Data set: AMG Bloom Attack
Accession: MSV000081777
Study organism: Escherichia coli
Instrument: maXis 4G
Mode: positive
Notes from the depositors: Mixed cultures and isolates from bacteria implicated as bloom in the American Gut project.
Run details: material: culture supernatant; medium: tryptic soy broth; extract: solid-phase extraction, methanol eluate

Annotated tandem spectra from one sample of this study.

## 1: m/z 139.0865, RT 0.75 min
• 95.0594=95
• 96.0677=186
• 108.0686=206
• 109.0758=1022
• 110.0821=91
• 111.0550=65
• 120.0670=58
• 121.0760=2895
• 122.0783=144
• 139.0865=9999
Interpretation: Likely formula C7H10N2O ([M+H]+, ion C7H11N2O+). Confidence 0.93.
Peak assignments: 109.0758: C6H9N2+ (CH2O lost) | 121.0760: C7H9N2+ (H2O lost) | 139.0865: precursor
Candidates for C7H10N2O [M+H]+, with the chance of each: 24% 2-(3-methylpyrazin-2-yl)ethanol, Cc1nccnc1CCO | 21% 2-(6-methylpyrazin-2-yl)ethanol, Cc1cncc(CCO)n1 | 5% 2-(5-methylpyrazin-2-yl)ethanol, Cc1cnc(CCO)cn1 | 3% 3-(2-methyl-1H-imidazol-5-yl)prop-2-en-1-ol, Cc1ncc(C=CCO)[nH]1 | 47% other

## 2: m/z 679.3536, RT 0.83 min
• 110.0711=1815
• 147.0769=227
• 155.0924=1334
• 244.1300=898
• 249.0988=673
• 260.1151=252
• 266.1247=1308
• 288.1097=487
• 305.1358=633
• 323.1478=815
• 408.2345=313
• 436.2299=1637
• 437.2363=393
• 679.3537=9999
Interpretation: Likely formula C29H46N10O9 ([M+H]+, ion C29H47N10O9+). Class: Polypeptides. Confidence 0.97.
Peak assignments: 110.0711: C5H8N3+ | 147.0769: C5H11N2O3+ | 155.0924: C6H11N4O+ | 679.3537: precursor
Candidates for C29H46N10O9 [M+H]+, with the chance of each: 30% CC(C)CC(NC(=O)CNC(=O)C(CCC(N)=O)NC(=O)C(N)Cc1cnc[nH]1)C(=O)N1CCCC1C(=O)NC(CCC(N)=O)C(=O)O | 5% CCC(C)C(NC(=O)CNC(=O)C(CCC(N)=O)NC(=O)C(N)Cc1cnc[nH]1)C(=O)N1CCCC1C(=O)NC(CCC(N)=O)C(=O)O (in silico) | 65% other

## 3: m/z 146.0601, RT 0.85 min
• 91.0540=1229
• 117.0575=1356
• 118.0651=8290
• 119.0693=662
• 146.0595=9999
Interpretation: The ion is C9H8NO+. Confidence 1.00.
Peak assignments: 91.0540: C7H7+ (C2HNO lost) | 118.0651: C8H8N+ (CO lost) | 146.0595: precursor

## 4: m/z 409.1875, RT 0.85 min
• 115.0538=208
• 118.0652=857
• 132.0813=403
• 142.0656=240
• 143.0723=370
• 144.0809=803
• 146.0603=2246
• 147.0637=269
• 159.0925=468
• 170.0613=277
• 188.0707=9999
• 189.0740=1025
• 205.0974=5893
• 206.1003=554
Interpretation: The ion is C22H25N4O4+. Class: Indoles and derivatives. Confidence 0.99.
Peak assignments: 118.0652: C8H8N+ | 132.0813: C9H10N+ | 144.0809: C10H10N+ | 146.0603: C9H8NO+ | 159.0925: C10H11N2+ | 188.0707: C11H10NO2+ | 205.0974: C11H13N2O2+

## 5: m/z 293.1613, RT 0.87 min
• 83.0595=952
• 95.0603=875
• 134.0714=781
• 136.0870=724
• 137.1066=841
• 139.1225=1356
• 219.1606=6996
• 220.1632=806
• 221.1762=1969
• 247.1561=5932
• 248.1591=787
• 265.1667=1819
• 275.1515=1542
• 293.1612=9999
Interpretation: The ion is C14H21N4O3+. Class: Carboxylic acids and derivatives. Confidence 0.99.
Peak assignments: 83.0595: C4H7N2+ | 95.0603: C5H7N2+ (C9H14N2O3 lost) | 134.0714: C7H8N3+ (C7H13NO3 lost) | 136.0870: C7H10N3+ (C7H11NO3 lost) | 137.1066: C8H13N2+ (C6H8N2O3 lost) | 139.1225: C8H15N2+ (C6H6N2O3 lost) | 219.1606: C12H19N4+ (C2H2O3 lost) | 221.1762: C12H21N4+ (C2O3 lost) | 247.1561: C13H19N4O+ (CH2O2 lost) | 265.1667: C13H21N4O2+ (CO lost) | 275.1515: C14H19N4O2+ (H2O lost) | 293.1612: precursor
Candidates for C14H20N4O3 [M+H]+, with the chance of each: 10% CC(C)CC1NC=CN(C(Cc2cnc[nH]2)C(=O)O)C1=O (in silico) | 90% other

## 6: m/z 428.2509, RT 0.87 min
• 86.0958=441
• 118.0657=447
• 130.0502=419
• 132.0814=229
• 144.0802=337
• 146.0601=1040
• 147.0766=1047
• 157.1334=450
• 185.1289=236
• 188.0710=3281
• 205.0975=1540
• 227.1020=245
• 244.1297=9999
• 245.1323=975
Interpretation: Likely formula C19H33N5O6 ([M+H]+, ion C19H34N5O6+). Class: Polypeptides. Confidence 0.97.
Peak assignments: 86.0958: C5H12N+ | 118.0657: C8H8N+ | 130.0502: C5H8NO3+ | 146.0601: C9H8NO+ | 147.0766: C5H11N2O3+ | 157.1334: C8H17N2O+ | 188.0710: C11H10NO2+ | 205.0975: C11H13N2O2+ | 244.1297: C10H18N3O4+ (C9H16N2O2 lost)
Candidates for C19H33N5O6 [M+H]+, with the chance of each: 13% CC(C)CC(NC(=O)C(C)N)C(=O)N1CCCC1C(=O)NC(CCC(N)=O)C(=O)O (in silico) | 8% CCC(C)C(NC(=O)C(C)N)C(=O)N1CCCC1C(=O)NC(CCC(N)=O)C(=O)O (in silico) | 79% other

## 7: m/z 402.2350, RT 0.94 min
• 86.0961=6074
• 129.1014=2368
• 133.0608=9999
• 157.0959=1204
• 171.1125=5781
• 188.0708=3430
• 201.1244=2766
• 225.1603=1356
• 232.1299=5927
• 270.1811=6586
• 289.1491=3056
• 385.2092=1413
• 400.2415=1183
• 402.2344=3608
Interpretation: Likely formula C17H31N5O6 ([M+H]+, ion C17H32N5O6+). Class: Polypeptides. Confidence 0.98.
Peak assignments: 86.0961: C5H12N+ | 129.1014: C6H13N2O+ | 133.0608: C4H9N2O3+ | 157.0959: C7H13N2O2+ | 171.1125: C8H15N2O2+ | 188.0708: C11H10NO2+ | 201.1244: C9H17N2O3+ | 225.1603: C12H21N2O2+ (C5H11N3O4 lost) | 270.1811: C13H24N3O3+ (C4H8N2O3 lost) | 289.1491: C11H21N4O5+ (C6H11NO lost) | 385.2092: C17H29N4O6+ (NH3 lost) | 402.2344: precursor
Candidates for C17H31N5O6 [M+H]+, with the chance of each: 7% CCC(C)C(N)C(=O)NCC(=O)NC(C(=O)NC(CC(N)=O)C(=O)O)C(C)C (in silico) | 5% CC(C)CC(N)C(=O)NCC(=O)NC(C(=O)NC(CC(N)=O)C(=O)O)C(C)C (in silico) | 88% other

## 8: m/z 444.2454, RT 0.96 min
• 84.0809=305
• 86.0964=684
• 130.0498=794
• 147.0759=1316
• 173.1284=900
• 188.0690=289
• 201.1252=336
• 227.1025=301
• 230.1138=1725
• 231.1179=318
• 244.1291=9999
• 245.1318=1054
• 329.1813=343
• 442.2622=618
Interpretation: Likely formula C19H33N5O7 ([M+H]+, ion C19H34N5O7+). Confidence 0.96.
Peak assignments: 86.0964: C5H12N+ | 130.0498: C5H8NO3+ | 147.0759: C5H11N2O3+ | 173.1284: C8H17N2O2+ | 230.1138: C9H16N3O4+ | 244.1291: C10H18N3O4+
Candidates for C19H33N5O7 [M+H]+, with the chance of each: 9% CCC(C)C(NC(=O)C(N)CO)C(=O)N1CCCC1C(=O)NC(CCC(N)=O)C(=O)O (in silico) | 6% CC(C)CC(NC(=O)C(N)CO)C(=O)N1CCCC1C(=O)NC(CCC(N)=O)C(=O)O (in silico) | 85% other

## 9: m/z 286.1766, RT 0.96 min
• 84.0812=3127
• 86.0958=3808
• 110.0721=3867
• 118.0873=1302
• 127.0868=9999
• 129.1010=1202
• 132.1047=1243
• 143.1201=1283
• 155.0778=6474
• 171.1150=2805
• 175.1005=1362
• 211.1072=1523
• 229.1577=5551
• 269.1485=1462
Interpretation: Likely formula C13H23N3O4 ([M+H]+, ion C13H24N3O4+). Class: Polypeptides. Confidence 0.93.
Peak assignments: 84.0812: C5H10N+ | 86.0958: C5H12N+ | 110.0721: C5H8N3+ (C8H16O4 lost) | 118.0873: C5H12NO2+ (C8H12N2O2 lost) | 127.0868: C6H11N2O+ (C7H13NO3 lost) | 129.1010: C6H13N2O+ (C7H11NO3 lost) | 211.1072: C10H15N2O3+ (C3H9NO lost) | 269.1485: C13H21N2O4+ (NH3 lost)
Candidates for C13H23N3O4 [M+H]+, with the chance of each: 22% Gly-Pro-Leu, CC(C)CC(NC(=O)C1CCCN1C(=O)CN)C(=O)O | 22% Gly-Pro-Ile, CCC(C)C(NC(=O)C1CCCN1C(=O)CN)C(=O)O | 56% other

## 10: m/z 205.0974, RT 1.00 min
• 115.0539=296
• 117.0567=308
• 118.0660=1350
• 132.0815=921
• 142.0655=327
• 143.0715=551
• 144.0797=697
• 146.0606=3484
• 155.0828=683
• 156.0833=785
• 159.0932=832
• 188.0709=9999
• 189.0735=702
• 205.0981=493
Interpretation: [M+H]+, C11H12N2O2, NC(Cc1c[nH]c2ccccc12)C(=O)O, Tryptophan [level 2] The isomer O=C(O)CNCc1c[nH]c2ccccc12 fits about as well. (Indoles and derivatives).
Peak assignments: 115.0539: C9H7+ (C2H6N2O2 lost) | 118.0660: C8H8N+ (C3H5NO2 lost) | 132.0815: C9H10N+ (C2H3NO2 lost) | 142.0655: C10H8N+ (CH5NO2 lost) | 144.0797: C10H10N+ (CH3NO2 lost) | 146.0606: C9H8NO+ (C2H5NO lost) | 188.0709: C11H10NO2+ (NH3 lost) | 205.0981: precursor

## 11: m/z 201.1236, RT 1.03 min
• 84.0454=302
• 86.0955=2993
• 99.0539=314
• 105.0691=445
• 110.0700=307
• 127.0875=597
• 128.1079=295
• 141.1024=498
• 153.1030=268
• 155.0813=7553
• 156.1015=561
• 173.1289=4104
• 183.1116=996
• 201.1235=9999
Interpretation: Likely formula C9H16N2O3 ([M+H]+, ion C9H17N2O3+). Class: Carboxylic acids and derivatives. Confidence 0.98.
Peak assignments: 84.0454: C4H6NO+ (C5H11NO2 lost) | 86.0955: C5H12N+ (C4H5NO3 lost) | 99.0539: C4H7N2O+ (C5H10O2 lost) | 105.0691: C8H9+ (CH8N2O3 lost) | 127.0875: C6H11N2O+ (C3H6O2 lost) | 141.1024: C7H13N2O+ (C2H4O2 lost) | 155.0813: C7H11N2O2+ (C2H6O lost) | 156.1015: C8H14NO2+ (CH3NO lost) | 173.1289: C8H17N2O2+ (CO lost) | 183.1116: C9H15N2O2+ (H2O lost) | 201.1235: precursor
Candidates for C9H16N2O3 [M+H]+, with the chance of each: 32% CC(C)CC1N=C(O)C(CO)N=C1O | 15% Cyclo-(Ile-Ser), CCC(C)C1NC(=O)C(CO)NC1=O | 6% 1,3-diethyl-6-(hydroxymethyl)piperazine-2,5-dione, CCC1NC(=O)C(CO)N(CC)C1=O | 47% other

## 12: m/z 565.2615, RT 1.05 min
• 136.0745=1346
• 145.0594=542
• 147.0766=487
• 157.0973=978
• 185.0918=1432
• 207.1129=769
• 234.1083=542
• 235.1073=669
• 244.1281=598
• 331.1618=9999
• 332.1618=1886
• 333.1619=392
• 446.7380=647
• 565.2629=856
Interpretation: Likely formula C25H36N6O9 ([M+H]+, ion C25H37N6O9+). Class: Polypeptides. Confidence 0.97.
Peak assignments: 136.0745: C8H10NO+ | 145.0594: C5H9N2O3+ | 147.0766: C5H11N2O3+ | 157.0973: C7H13N2O2+ | 185.0918: C8H13N2O3+ | 207.1129: C11H15N2O2+ | 234.1083: C8H16N3O5+ | 235.1073: C12H15N2O3+ | 244.1281: C10H18N3O4+ | 565.2629: precursor
Candidates for C25H36N6O9 [M+H]+, with the chance of each: 10% CC(N)C(=O)NC(Cc1ccc(O)cc1)C(=O)N1CCCC1C(=O)NC(CO)C(=O)NCC(=O)NC(C)C(=O)O (in silico) | 3% CC(NC(=O)CNC(=O)C(CO)NC(=O)C1CCCN1C(=O)C(C)NC(=O)C(N)Cc1ccc(O)cc1)C(=O)O (in silico) | 87% other

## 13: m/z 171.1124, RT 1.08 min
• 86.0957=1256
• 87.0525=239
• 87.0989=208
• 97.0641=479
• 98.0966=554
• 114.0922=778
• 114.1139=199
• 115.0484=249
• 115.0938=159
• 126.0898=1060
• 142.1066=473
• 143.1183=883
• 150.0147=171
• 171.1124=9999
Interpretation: Likely formula C8H14N2O2 ([M+H]+, ion C8H15N2O2+). Class: Carboxylic acids and derivatives. Confidence 0.95.
Peak assignments: 86.0957: C5H12N+ (C3H3NO2 lost) | 97.0641: C6H9O+ (C2H6N2O lost) | 98.0966: C6H12N+ (C2H3NO2 lost) | 114.0922: C6H12NO+ (C2H3NO lost) | 115.0484: C4H7N2O2+ (C4H8 lost) | 126.0898: C7H12NO+ (CH3NO lost) | 143.1183: C7H15N2O+ (CO lost) | 171.1124: precursor
Candidates for C8H14N2O2 [M+H]+, with the chance of each: 35% 3-(2-methylpropyl)piperazine-2,5-dione, CC(C)CC1NC(=O)CNC1=O | 15% CCC(C)C1NC(=O)CNC1=O | 50% other

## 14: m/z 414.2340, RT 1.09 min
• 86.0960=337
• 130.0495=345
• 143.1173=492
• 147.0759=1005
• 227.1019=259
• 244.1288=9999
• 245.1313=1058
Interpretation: Likely formula C18H31N5O6 ([M+H]+, ion C18H32N5O6+). Class: Polypeptides. Confidence 0.99.
Peak assignments: 143.1173: C7H15N2O+ | 147.0759: C5H11N2O3+ | 244.1288: C10H18N3O4+ (C8H14N2O2 lost)
Candidates for C18H31N5O6 [M+H]+, with the chance of each: 11% CCC(C)C(NC(=O)CN)C(=O)N1CCCC1C(=O)NC(CCC(N)=O)C(=O)O (in silico) | 5% CC(C)CC(NC(=O)CN)C(=O)N1CCCC1C(=O)NC(CCC(N)=O)C(=O)O (in silico) | 84% other

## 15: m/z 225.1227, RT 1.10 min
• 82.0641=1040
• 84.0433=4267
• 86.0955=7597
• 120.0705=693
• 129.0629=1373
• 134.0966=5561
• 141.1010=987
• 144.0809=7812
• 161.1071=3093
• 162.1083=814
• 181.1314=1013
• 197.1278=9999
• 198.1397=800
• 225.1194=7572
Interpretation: Unassigned.

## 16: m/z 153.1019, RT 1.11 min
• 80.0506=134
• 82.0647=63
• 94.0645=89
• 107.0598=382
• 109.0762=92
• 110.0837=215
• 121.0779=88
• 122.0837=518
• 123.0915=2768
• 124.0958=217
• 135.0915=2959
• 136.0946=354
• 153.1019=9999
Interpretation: Likely formula C8H12N2O ([M+H]+, ion C8H13N2O+). Confidence 0.97.
Peak assignments: 80.0506: C5H6N+ (C3H7NO lost) | 107.0598: C6H7N2+ (C2H6O lost) | 123.0915: C7H11N2+ (CH2O lost) | 135.0915: C8H11N2+ (H2O lost) | 153.1019: precursor
Candidates for C8H12N2O [M+H]+, with the chance of each: 30% 2-(3,6-dimethylpyrazin-2-yl)ethanol, Cc1cnc(C)c(CCO)n1 | 7% 2-(5,6-dimethylpyrazin-2-yl)ethanol, Cc1ncc(CCO)nc1C | 6% Cc1cnc(CCO)c(C)n1 (in silico) | 57% other

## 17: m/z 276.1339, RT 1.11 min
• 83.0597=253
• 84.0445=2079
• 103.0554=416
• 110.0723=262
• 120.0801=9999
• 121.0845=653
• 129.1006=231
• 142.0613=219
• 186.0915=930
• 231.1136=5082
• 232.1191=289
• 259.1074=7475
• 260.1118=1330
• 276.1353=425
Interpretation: The ion is C14H18N3O3+. Class: Carboxylic acids and derivatives. Confidence 1.00.
Peak assignments: 84.0445: C4H6NO+ (C10H12N2O2 lost) | 103.0554: C8H7+ (C6H11N3O3 lost) | 120.0801: C8H10N+ (C6H8N2O3 lost) | 186.0915: C12H12NO+ (C2H6N2O2 lost) | 231.1136: C13H15N2O2+ (CH3NO lost) | 259.1074: C14H15N2O3+ (NH3 lost) | 276.1353: precursor
Candidates for C14H17N3O3 [M+H]+, with the chance of each: 30% Cyclo(S-Phe-S-Gln), NC(=O)CCC1NC(=O)C(Cc2ccccc2)NC1=O | 70% other

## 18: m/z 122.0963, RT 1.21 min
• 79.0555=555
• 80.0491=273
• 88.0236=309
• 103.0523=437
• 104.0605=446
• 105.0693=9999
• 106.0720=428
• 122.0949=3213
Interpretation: The ion is C8H12N+. Class: Benzene and substituted derivatives. Confidence 1.00.
Peak assignments: 79.0555: C6H7+ (C2H5N lost) | 105.0693: C8H9+ (NH3 lost) | 122.0949: precursor

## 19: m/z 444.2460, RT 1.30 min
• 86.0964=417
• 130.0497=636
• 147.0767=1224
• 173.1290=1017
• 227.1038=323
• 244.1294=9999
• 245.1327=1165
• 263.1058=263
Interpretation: Likely formula C19H33N5O7 ([M+H]+, ion C19H34N5O7+). Confidence 0.99.
Peak assignments: 86.0964: C5H12N+ | 130.0497: C5H8NO3+ | 147.0767: C5H11N2O3+ | 173.1290: C8H17N2O2+ | 244.1294: C10H18N3O4+
Candidates for C19H33N5O7 [M+H]+, with the chance of each: 13% CCC(C)C(NC(=O)C(N)CO)C(=O)N1CCCC1C(=O)NC(CCC(N)=O)C(=O)O (in silico) | 6% CC(C)CC(NC(=O)C(N)CO)C(=O)N1CCCC1C(=O)NC(CCC(N)=O)C(=O)O (in silico) | 81% other

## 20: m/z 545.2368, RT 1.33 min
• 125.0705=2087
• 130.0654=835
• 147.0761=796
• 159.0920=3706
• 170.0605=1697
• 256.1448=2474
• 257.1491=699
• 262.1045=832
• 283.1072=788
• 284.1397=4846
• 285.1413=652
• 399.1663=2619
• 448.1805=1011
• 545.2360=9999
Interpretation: Likely formula C25H32N6O8 ([M+H]+, ion C25H33N6O8+). Class: Polypeptides. Confidence 0.98.
Peak assignments: 125.0705: C6H9N2O+ | 130.0654: C9H8N+ | 147.0761: C5H11N2O3+ | 159.0920: C10H11N2+ | 170.0605: C11H8NO+ | 256.1448: C15H18N3O+ | 283.1072: C16H15N2O3+ | 399.1663: C20H23N4O5+ (C5H10N2O3 lost) | 448.1805: C20H26N5O7+ (C5H7NO lost) | 545.2360: precursor
Candidates for C25H32N6O8 [M+H]+, with the chance of each: 21% NC(=O)CCC(NC(=O)C(CC(=O)O)NC(=O)C(Cc1c[nH]c2ccccc12)NC(=O)C1CCCN1)C(=O)O (in silico) | 79% other

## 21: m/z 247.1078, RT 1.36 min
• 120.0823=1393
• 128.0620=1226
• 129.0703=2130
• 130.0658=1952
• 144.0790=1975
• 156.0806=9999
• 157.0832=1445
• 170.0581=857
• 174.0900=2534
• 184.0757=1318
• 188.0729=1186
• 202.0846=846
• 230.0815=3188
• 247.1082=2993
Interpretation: The ion is C13H15N2O3+. Confidence 1.00.
Peak assignments: 129.0703: C10H9+ (C3H6N2O3 lost) | 130.0658: C9H8N+ (C4H7NO3 lost) | 144.0790: C10H10N+ (C3H5NO3 lost) | 156.0806: C11H10N+ (C2H5NO3 lost) | 170.0581: C11H8NO+ (C2H7NO2 lost) | 174.0900: C11H12NO+ (C2H3NO2 lost) | 184.0757: C12H10NO+ (CH5NO2 lost) | 202.0846: C12H12NO2+ (CH3NO lost) | 230.0815: C13H12NO3+ (NH3 lost) | 247.1082: precursor

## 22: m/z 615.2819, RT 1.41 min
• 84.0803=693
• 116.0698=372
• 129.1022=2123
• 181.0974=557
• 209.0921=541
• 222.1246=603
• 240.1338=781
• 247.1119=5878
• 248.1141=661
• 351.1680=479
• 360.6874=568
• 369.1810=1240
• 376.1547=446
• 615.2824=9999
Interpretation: Likely formula C26H42N6O9S ([M+H]+, ion C26H43N6O9S+). Class: Polypeptides. Confidence 0.94.
Peak assignments: 84.0803: C5H10N+ | 116.0698: C5H10NO2+ | 129.1022: C6H13N2O+ | 181.0974: C9H13N2O2+ | 209.0921: C10H13N2O3+ | 240.1338: C11H18N3O3+ | 615.2824: precursor
Candidates for C26H42N6O9S [M+H]+, with the chance of each: 23% CSCCC(NC(=O)C1CCCN1C(=O)C(CCC(=O)O)NC(=O)C(CCCCN)NC(=O)C1CCC(=O)N1)C(=O)O (in silico) | 77% other

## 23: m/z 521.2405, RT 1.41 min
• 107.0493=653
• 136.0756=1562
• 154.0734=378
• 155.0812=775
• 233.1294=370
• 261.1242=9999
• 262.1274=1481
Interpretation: The ion is C28H33N4O6+. Class: Carboxylic acids and derivatives. Confidence 1.00.
Peak assignments: 107.0493: C7H7O+ | 136.0756: C8H10NO+ | 155.0812: C7H11N2O2+

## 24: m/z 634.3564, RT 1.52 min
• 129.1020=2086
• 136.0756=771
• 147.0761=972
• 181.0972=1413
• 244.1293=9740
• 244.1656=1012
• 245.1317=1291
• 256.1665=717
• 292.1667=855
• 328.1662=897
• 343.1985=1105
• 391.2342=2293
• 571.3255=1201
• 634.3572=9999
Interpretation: Likely formula C30H47N7O8 ([M+H]+, ion C30H48N7O8+). Class: Carboxylic acids and derivatives. Confidence 0.94.
Peak assignments: 129.1020: C6H13N2O+ | 136.0756: C8H10NO+ | 147.0761: C5H11N2O3+ | 181.0972: C9H13N2O2+ | 244.1656: C11H22N3O3+ | 571.3255: C29H43N6O6+ (CH5NO2 lost) | 634.3572: precursor
Candidates for C30H47N7O8 [M+H]+, with the chance of each: 21% CC(C)C(NC(=O)C(CCCCN)NC(=O)C(N)Cc1ccc(O)cc1)C(=O)N1CCCC1C(=O)NC(CCC(N)=O)C(=O)O (in silico) | 4% CC(C)C(NC(=O)C(Cc1ccc(O)cc1)NC(=O)C(N)CCCCN)C(=O)N1CCCC1C(=O)NC(CCC(N)=O)C(=O)O (in silico) | 75% other

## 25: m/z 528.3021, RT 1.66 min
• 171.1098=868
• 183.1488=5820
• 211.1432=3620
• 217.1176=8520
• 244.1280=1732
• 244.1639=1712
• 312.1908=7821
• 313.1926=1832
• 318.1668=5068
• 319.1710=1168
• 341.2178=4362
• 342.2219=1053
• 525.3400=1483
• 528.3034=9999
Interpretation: Likely formula C24H41N5O8 ([M+H]+, ion C24H42N5O8+). Class: Polypeptides. Confidence 0.98.
Peak assignments: 183.1488: C10H19N2O+ | 211.1432: C11H19N2O2+ | 217.1176: C9H17N2O4+ | 244.1280: C10H18N3O4+ | 244.1639: C11H22N3O3+ | 312.1908: C15H26N3O4+ | 528.3034: precursor
Candidates for C24H41N5O8 [M+H]+, with the chance of each: 8% CCC(C)C(NC(=O)C1CCCN1)C(=O)NC(C(=O)N1CCCC1C(=O)NC(C(=O)O)C(C)O)C(C)O (in silico) | 5% CC(C)CC(NC(=O)C1CCCN1)C(=O)NC(C(=O)N1CCCC1C(=O)NC(C(=O)O)C(C)O)C(C)O (in silico) | 87% other

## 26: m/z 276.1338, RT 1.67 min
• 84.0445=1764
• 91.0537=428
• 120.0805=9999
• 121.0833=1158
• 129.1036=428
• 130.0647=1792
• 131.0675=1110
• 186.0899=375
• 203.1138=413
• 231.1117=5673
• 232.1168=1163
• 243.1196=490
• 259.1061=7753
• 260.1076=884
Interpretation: The ion is C14H18N3O3+. Class: Carboxylic acids and derivatives. Confidence 1.00.
Peak assignments: 84.0445: C4H6NO+ (C10H12N2O2 lost) | 91.0537: C7H7+ (C7H11N3O3 lost) | 120.0805: C8H10N+ (C6H8N2O3 lost) | 129.1036: C6H13N2O+ (C8H5NO2 lost) | 130.0647: C9H8N+ (C5H10N2O3 lost) | 231.1117: C13H15N2O2+ (CH3NO lost) | 259.1061: C14H15N2O3+ (NH3 lost)
Candidates for C14H17N3O3 [M+H]+, with the chance of each: 30% Cyclo(S-Phe-S-Gln), NC(=O)CCC1NC(=O)C(Cc2ccccc2)NC1=O | 70% other

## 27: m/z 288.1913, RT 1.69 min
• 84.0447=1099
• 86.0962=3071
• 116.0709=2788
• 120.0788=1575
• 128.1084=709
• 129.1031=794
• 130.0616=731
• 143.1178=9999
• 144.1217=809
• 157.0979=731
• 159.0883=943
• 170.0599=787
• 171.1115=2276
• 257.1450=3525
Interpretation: Likely formula C13H25N3O4 ([M+H]+, ion C13H26N3O4+). Confidence 0.97.
Peak assignments: 84.0447: C4H6NO+ | 86.0962: C5H12N+ | 116.0709: C5H10NO2+ (C8H16N2O2 lost) | 120.0788: C8H10N+ (C5H16N2O4 lost) | 129.1031: C6H13N2O+ (C7H13NO3 lost) | 130.0616: C4H8N3O2+ (C9H18O2 lost) | 143.1178: C7H15N2O+ (C6H11NO3 lost) | 157.0979: C7H13N2O2+ (C6H13NO2 lost) | 171.1115: C8H15N2O2+ (C5H11NO2 lost)
Candidates for C13H25N3O4 [M+H]+, with the chance of each: 14% Gly-Leu-Val, CC(C)CC(NC(=O)CN)C(=O)NC(C(=O)O)C(C)C | 9% Gly-Ile-Val, CCC(C)C(NC(=O)CN)C(=O)NC(C(=O)O)C(C)C | 77% other

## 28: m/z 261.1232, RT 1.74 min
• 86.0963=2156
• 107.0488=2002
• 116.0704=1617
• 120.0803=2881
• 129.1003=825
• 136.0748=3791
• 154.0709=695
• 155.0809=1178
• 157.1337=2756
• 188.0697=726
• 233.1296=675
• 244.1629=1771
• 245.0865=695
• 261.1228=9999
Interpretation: cyclo(tyrosyl-prolyl), O=C1NC(Cc2ccc(O)cc2)C(=O)N2CCCC12 or a close isomer (C14H16N2O3, [M+H]+). Confidence 0.92.
Peak assignments: 86.0963: C5H12N+ (C9H5NO3 lost) | 107.0488: C7H7O+ (C7H10N2O2 lost) | 116.0704: C5H10NO2+ (C9H7NO lost) | 120.0803: C8H10N+ (C6H7NO3 lost) | 129.1003: C6H13N2O+ (C8H4O2 lost) | 136.0748: C8H10NO+ (C6H7NO2 lost) | 155.0809: C7H11N2O2+ (C7H6O lost) | 188.0697: C11H10NO2+ (C3H7NO lost) | 233.1296: C13H17N2O2+ (CO lost) | 261.1228: precursor
Candidates for C14H16N2O3 [M+H]+, with the chance of each: 47% cyclo(tyrosyl-prolyl), O=C1NC(Cc2ccc(O)cc2)C(=O)N2CCCC12 | 5% O=C1NC2CCCN(C2=O)C1Cc1ccc(O)cc1 | 48% other

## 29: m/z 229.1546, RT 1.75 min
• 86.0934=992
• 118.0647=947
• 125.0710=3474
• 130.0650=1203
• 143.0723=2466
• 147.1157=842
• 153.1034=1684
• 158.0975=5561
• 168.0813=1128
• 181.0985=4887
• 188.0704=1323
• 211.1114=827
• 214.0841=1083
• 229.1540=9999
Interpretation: Tentative composition C11H21N2O3+. Confidence 0.81.
Peak assignments: 118.0647: C8H8N+ (C3H13NO3 lost) | 125.0710: C6H9N2O+ (C5H12O2 lost) | 130.0650: C9H8N+ (C2H13NO3 lost) | 153.1034: C8H13N2O+ (C3H8O2 lost) | 158.0975: C11H12N+ (H9NO3 lost) | 181.0985: C9H13N2O2+ (C2H8O lost) | 229.1540: precursor

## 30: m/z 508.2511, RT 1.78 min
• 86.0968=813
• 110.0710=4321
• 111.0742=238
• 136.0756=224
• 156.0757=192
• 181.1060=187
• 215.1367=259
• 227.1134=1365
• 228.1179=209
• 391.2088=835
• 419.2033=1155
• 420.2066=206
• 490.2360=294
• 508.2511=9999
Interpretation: Likely formula C22H33N7O7 ([M+H]+, ion C22H34N7O7+). Class: Polypeptides. Confidence 0.92.
Peak assignments: 86.0968: C5H12N+ | 110.0710: C5H8N3+ | 136.0756: C8H10NO+ | 156.0757: C6H10N3O2+ | 181.1060: C7H17O5+ | 391.2088: C18H27N6O4+ (C4H7NO3 lost) | 419.2033: C19H27N6O5+ (C3H7NO2 lost) | 490.2360: C22H32N7O6+ (H2O lost) | 508.2511: precursor
Candidates for C22H33N7O7 [M+H]+, with the chance of each: 21% CCC(C)C(NC(=O)CNC(=O)C1CCC(=O)N1)C(=O)NC(Cc1cnc[nH]1)C(=O)NC(C)C(=O)O (in silico) | 79% other

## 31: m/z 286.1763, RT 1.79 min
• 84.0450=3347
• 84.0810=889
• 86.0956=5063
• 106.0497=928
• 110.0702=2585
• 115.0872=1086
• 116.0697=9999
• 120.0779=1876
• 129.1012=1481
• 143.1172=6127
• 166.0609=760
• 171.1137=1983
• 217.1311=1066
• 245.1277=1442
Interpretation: Likely formula C13H23N3O4 ([M+H]+, ion C13H24N3O4+). Class: Carboxylic acids and derivatives. Confidence 0.93.
Peak assignments: 84.0450: C4H6NO+ | 84.0810: C5H10N+ | 86.0956: C5H12N+ | 106.0497: C3H8NO3+ (C10H16N2O lost) | 110.0702: C5H8N3+ (C8H16O4 lost) | 115.0872: C5H11N2O+ (C8H13NO3 lost) | 116.0697: C5H10NO2+ (C8H14N2O2 lost) | 129.1012: C6H13N2O+ (C7H11NO3 lost) | 143.1172: C7H15N2O+ (C6H9NO3 lost) | 171.1137: C8H15N2O2+ (C5H9NO2 lost)
Candidates for C13H23N3O4 [M+H]+, with the chance of each: 26% Gly-Leu-Pro, CC(C)CC(NC(=O)CN)C(=O)N1CCCC1C(=O)O | 11% Gly-Ile-Pro, CCC(C)C(NC(=O)CN)C(=O)N1CCCC1C(=O)O | 5% CC(C)CC(N)C(=O)NCC(=O)N1CCCC1C(=O)O | 58% other

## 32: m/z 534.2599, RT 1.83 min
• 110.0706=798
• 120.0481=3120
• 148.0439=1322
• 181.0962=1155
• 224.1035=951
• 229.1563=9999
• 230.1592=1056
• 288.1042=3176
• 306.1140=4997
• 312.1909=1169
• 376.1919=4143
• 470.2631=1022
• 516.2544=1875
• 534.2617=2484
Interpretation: Likely formula C22H39N5O8S ([M+H]+, ion C22H40N5O8S+). Class: Polypeptides. Confidence 0.96.
Peak assignments: 110.0706: C5H8N3+ | 120.0481: C4H10NOS+ | 148.0439: C5H10NO2S+ | 181.0962: C9H13N2O2+ | 306.1140: C11H20N3O5S+ | 312.1909: C15H26N3O4+ | 534.2617: precursor

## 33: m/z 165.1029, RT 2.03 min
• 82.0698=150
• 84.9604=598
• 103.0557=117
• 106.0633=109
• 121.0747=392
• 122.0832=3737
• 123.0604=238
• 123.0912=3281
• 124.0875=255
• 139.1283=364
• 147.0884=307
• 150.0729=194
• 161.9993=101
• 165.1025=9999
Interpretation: Likely formula C9H12N2O ([M+H]+, ion C9H13N2O+). Class: Diazines. Confidence 0.97.
Peak assignments: 121.0747: C7H9N2+ (C2H4O lost) | 123.0912: C7H11N2+ (C2H2O lost) | 165.1025: precursor
